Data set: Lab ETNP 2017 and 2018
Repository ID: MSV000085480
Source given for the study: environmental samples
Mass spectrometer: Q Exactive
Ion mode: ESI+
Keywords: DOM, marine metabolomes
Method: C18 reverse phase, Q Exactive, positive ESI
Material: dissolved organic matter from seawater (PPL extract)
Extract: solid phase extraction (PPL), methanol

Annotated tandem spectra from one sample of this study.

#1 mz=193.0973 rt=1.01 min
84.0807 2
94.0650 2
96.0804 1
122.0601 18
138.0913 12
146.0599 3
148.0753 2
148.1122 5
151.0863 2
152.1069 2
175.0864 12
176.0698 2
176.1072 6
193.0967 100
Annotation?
Ion formula C10H13N2O2+; adduct and structure open. Confidence 0.99.
Peak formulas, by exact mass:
- 193.0967: C10H13N2O2+ (precursor)
- 176.0698: C10H10NO2+ (NH3 lost)
- 175.0864: C10H11N2O+ (H2O lost)
- 151.0863: C8H11N2O+ (C2H2O lost)
- 148.0753: C9H10NO+ (CH3NO lost)
- 146.0599: C9H8NO+ (CH5NO lost)
- 138.0913: C8H12NO+ (C2HNO lost)
- 122.0601: C7H8NO+ (C3H5NO lost)
- 96.0804: C6H10N+ (C4H3NO2 lost)
- 94.0650: C6H8N+ (C4H5NO2 lost)
- 84.0807: C5H10N+ (C5H3NO2 lost)

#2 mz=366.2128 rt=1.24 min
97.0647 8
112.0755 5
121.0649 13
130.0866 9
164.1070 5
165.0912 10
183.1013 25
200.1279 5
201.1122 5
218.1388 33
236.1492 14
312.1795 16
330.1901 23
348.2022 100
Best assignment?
Ion C16H32NO8+, likely [M+H]+ of C16H31NO8; structure open. Confidence 0.98.
Peak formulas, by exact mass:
- 348.2022: C16H30NO7+ (H2O lost)
- 330.1901: C16H28NO6+ (2 H2O lost)
- 312.1795: C16H26NO5+ (3 H2O lost)
- 236.1492: C10H22NO5+ (C6H10O3 lost)
- 218.1388: C10H20NO4+ (C6H12O4 lost)
- 201.1122: C10H17O4+ (C6H15NO4 lost)
- 200.1279: C10H18NO3+ (C6H14O5 lost)
- 183.1013: C10H15O3+ (C6H17NO5 lost)
- 165.0912: C10H13O2+
- 164.1070: C10H14NO+
- 130.0866: C6H12NO2+
- 121.0649: C8H9O+
- 112.0755: C6H10NO+
- 97.0647: C6H9O+

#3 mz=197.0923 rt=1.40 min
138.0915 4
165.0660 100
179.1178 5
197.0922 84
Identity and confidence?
Ion formula C9H13N2O3+; adduct and structure open. Confidence 0.98.
Peak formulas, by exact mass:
- 197.0922: C9H13N2O3+ (precursor)
- 165.0660: C8H9N2O2+ (CH4O lost)
- 138.0915: C8H12NO+ (CHNO2 lost)

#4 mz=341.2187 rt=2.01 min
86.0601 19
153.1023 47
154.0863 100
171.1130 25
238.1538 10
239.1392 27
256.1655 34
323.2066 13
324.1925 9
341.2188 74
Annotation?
Ion formula C16H29N4O4+; adduct and structure open. Confidence 0.99.
Peak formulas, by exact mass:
- 341.2188: C16H29N4O4+ (precursor)
- 324.1925: C16H26N3O4+ (NH3 lost)
- 256.1655: C12H22N3O3+ (C4H7NO lost)
- 239.1392: C12H19N2O3+ (C4H10N2O lost)
- 171.1130: C8H15N2O2+ (C8H14N2O2 lost)
- 154.0863: C8H12NO2+ (C8H17N3O2 lost)
- 153.1023: C8H13N2O+ (C8H16N2O3 lost)
- 86.0601: C4H8NO+

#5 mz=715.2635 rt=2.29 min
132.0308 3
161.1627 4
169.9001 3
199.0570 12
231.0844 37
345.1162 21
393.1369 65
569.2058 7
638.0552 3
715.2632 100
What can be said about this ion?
Ion C27H48NaO20+, likely [M+Na]+ of C27H48O20; structure open. Likely class: Organooxygen compounds. Confidence 0.97.
Peak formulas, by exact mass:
- 715.2632: C27H48NaO20+ (precursor)
- 569.2058: C21H38NaO16+ (C6H10O4 lost)
- 393.1369: C14H26NaO11+
- 345.1162: C13H22NaO9+
- 231.0844: C8H16NaO6+
- 199.0570: C7H12NaO5+

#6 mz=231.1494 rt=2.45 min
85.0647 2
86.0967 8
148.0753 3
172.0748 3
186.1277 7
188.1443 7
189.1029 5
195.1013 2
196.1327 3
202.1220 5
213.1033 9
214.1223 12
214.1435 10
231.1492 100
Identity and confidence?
Ion formula C14H19N2O+; adduct and structure open. Confidence 0.97.
Peak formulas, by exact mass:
- 231.1492: C14H19N2O+ (precursor)
- 214.1223: C14H16NO+ (NH3 lost)
- 202.1220: C13H16NO+ (CH3N lost)
- 189.1029: C11H13N2O+ (C3H6 lost)
- 188.1443: C13H18N+ (HNCO lost)
- 186.1277: C13H16N+ (CH3NO lost)
- 172.0748: C11H10NO+ (C3H9N lost)
- 148.0753: C9H10NO+ (C5H9N lost)
- 86.0967: C5H12N+ (C9H7NO lost)
- 85.0647: C5H9O+ (C9H10N2 lost)

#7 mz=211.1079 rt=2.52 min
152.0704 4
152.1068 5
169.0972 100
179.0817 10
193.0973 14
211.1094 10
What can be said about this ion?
Ion formula C10H15N2O3+; adduct and structure open. Confidence 1.00.
Peak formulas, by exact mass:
- 211.1094: C10H15N2O3+ (precursor)
- 193.0973: C10H13N2O2+ (H2O lost)
- 179.0817: C9H11N2O2+ (CH4O lost)
- 169.0972: C8H13N2O2+ (C2H2O lost)
- 152.1068: C9H14NO+ (CHNO2 lost)
- 152.0704: C8H10NO2+ (C2H5NO lost)

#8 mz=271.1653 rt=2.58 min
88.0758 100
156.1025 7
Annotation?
Tentative composition C13H23N2O4+. Confidence 0.55.
Peak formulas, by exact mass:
- 156.1025: C8H14NO2+ (C5H9NO2 lost)
- 88.0758: C4H10NO+ (C9H13NO3 lost)
